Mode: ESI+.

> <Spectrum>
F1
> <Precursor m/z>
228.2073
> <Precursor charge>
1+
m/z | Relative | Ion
57.070 | 3 | 
72.081 | 100 | C4H10N+
73.085 | 4 | 
84.960 | 3 | 
90.977 | 7 | 
119.975 | 1 | 
128.950 | 2 | 
156.139 | 58 | C9H18NO+ loss of C3H8N2
157.142 | 4 | 
159.008 | 3 | 
163.941 | 3 | 
177.018 | 2 | 
181.951 | 1 | 
183.149 | 66 | C10H19N2O+ loss of C2H7N
184.153 | 9 | 
$$$$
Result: The ion is C12H26N3O+. Observed at 2.5 min.

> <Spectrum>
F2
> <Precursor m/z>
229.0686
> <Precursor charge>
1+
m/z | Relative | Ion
57.071 | 4 | 
67.055 | 5 | C5H7+
69.070 | 3 | 
81.070 | 5 | C6H9+
99.044 | 5 | C5H7O2+
109.101 | 8 | 
123.946 | 4 | 
128.951 | 9 | 
146.962 | 6 | 
149.060 | 9 | 
163.940 | 20 | 
163.965 | 5 | 
181.951 | 8 | 
186.955 | 6 | 
188.091 | 4 | 
193.122 | 4 | 
196.914 | 4 | 
197.042 | 100 | C7H10NaO5+ loss of CH4O
198.046 | 8 | 
229.068 | 48 | C8H14NaO6+ precursor
$$$$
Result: Ion C8H14NaO6+, likely [M+Na]+ of C8H14O6; structure open. Observed at 1.5 min.

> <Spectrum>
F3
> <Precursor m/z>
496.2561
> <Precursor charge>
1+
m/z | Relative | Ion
84.082 | 6 | 
85.894 | 6 | 
107.049 | 91 | C7H7O+
108.053 | 11 | 
133.065 | 13 | C9H9O+
147.080 | 12 | C10H11O+
184.170 | 100 | C11H22NO+
185.173 | 6 | 
187.112 | 29 | C13H15O+
193.155 | 7 | 
281.155 | 10 | 
297.683 | 6 | 
382.781 | 6 | 
428.722 | 7 | 
457.960 | 8 | 
$$$$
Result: The ion is C25H38NO9+. Observed at 2.3 min.

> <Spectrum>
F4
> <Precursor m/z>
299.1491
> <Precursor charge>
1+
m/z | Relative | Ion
57.034 | 5 | C3H5O+
69.034 | 86 | C4H5O+
71.050 | 5 | C4H7O+
81.070 | 14 | C6H9+
83.049 | 30 | C5H7O+
85.029 | 26 | C4H5O2+
87.044 | 13 | C4H7O2+
89.060 | 17 | C4H9O2+
99.044 | 5 | C5H7O2+
102.092 | 11 | 
103.039 | 5 | C4H7O3+
107.086 | 50 | C8H11+
111.044 | 24 | C6H7O2+
119.085 | 4 | C9H11+
123.117 | 22 | C9H15+
129.055 | 47 | C6H9O3+
133.086 | 14 | C6H13O3+
135.081 | 100 | C9H11O+
136.084 | 11 | 
140.107 | 11 | 
143.094 | 4 | 
145.050 | 5 | C6H9O4+
147.065 | 20 | C6H11O4+
165.076 | 14 | C6H13O5+
193.138 | 9 | 
202.107 | 18 | 
216.123 | 5 | 
283.176 | 5 | 
$$$$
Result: Ion C15H23O6+, likely [M+H]+ of C15H22O6; structure open. Observed at 2.2 min.
Structure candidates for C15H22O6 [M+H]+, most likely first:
- Cc1ccc(C2OCC(O)C(C(O)C(O)CO)O2)cc1C (14%)
- Cc1ccc(C2OC(CO)C(O)C(C(O)CO)O2)cc1C (11%)
- Cc1ccc(C2OCC(O)C(C(O)C(O)CO)O2)c(C)c1 (5%)
- something else (70%)

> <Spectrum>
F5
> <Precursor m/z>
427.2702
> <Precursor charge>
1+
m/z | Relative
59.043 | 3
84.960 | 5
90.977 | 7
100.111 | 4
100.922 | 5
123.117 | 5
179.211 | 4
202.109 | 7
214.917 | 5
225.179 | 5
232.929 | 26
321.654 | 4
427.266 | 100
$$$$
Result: Unassigned. Observed at 2.8 min.

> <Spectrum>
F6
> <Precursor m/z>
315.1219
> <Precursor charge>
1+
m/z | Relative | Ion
76.076 | 1 | 
105.034 | 17 | C7H5O+
106.037 | 1 | 
116.107 | 9 | 
123.117 | 3 | 
149.060 | 100 | C9H9O2+
150.063 | 10 | 
159.065 | 2 | 
176.092 | 1 | 
216.123 | 5 | 
$$$$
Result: The ion is C18H19O5+. May be an in-source fragment. Observed at 1.6 min.

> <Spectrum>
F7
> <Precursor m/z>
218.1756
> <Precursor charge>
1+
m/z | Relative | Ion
57.070 | 2 | 
60.045 | 3 | 
74.060 | 2 | 
78.055 | 28 | C2H8NO2+
83.049 | 2 | 
84.960 | 2 | 
87.044 | 7 | C4H7O2+
102.091 | 2 | 
105.033 | 2 | 
111.044 | 10 | C6H7O2+
111.080 | 1 | 
113.963 | 2 | 
118.086 | 100 | C5H12NO2+
119.090 | 7 | 
123.117 | 6 | C9H15+ loss of C2H9NO3
128.950 | 6 | 
146.961 | 2 | 
149.012 | 5 | 
154.942 | 3 | 
155.070 | 12 | 
172.940 | 2 | 
172.954 | 5 | 
173.081 | 8 | 
177.007 | 2 | 
190.953 | 1 | 
199.096 | 1 | 
200.164 | 5 | C11H22NO2+ loss of H2O
218.175 | 34 | C11H24NO3+ precursor
$$$$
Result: Ion C11H24NO3+, likely [M+H]+ of C11H23NO3; structure open. Observed at 0.4 min.
Structure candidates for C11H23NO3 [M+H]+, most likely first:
- CC1(C)CC(O)CC(C)(C)N1CC(O)O (in silico) (15%)
- 1-(2-hydroxyethoxy)-2,2,6,6-tetramethylpiperidin-4-ol, CC1(C)CC(O)CC(C)(C)N1OCCO (4%)
- 1-(2-hydroperoxyethyl)-2,2,6,6-tetramethylpiperidin-4-ol, CC1(C)CC(O)CC(C)(C)N1CCOO (3%)
- something else (78%)

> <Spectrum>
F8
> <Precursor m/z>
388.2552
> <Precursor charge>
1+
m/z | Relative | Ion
55.004 | 2 | 
74.097 | 27 | 
89.060 | 100 | C4H9O2+
123.117 | 4 | 
133.086 | 69 | C6H13O3+
140.068 | 3 | 
163.076 | 5 | C10H11O2+
177.112 | 16 | C8H17O4+
216.123 | 4 | 
336.895 | 3 | 
371.229 | 21 | C16H35O9+ loss of NH3
$$$$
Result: The ion is C16H38NO9+. Class: Organooxygen compounds. Observed at 1.8 min.

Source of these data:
Acquired on: Q Exactive
Run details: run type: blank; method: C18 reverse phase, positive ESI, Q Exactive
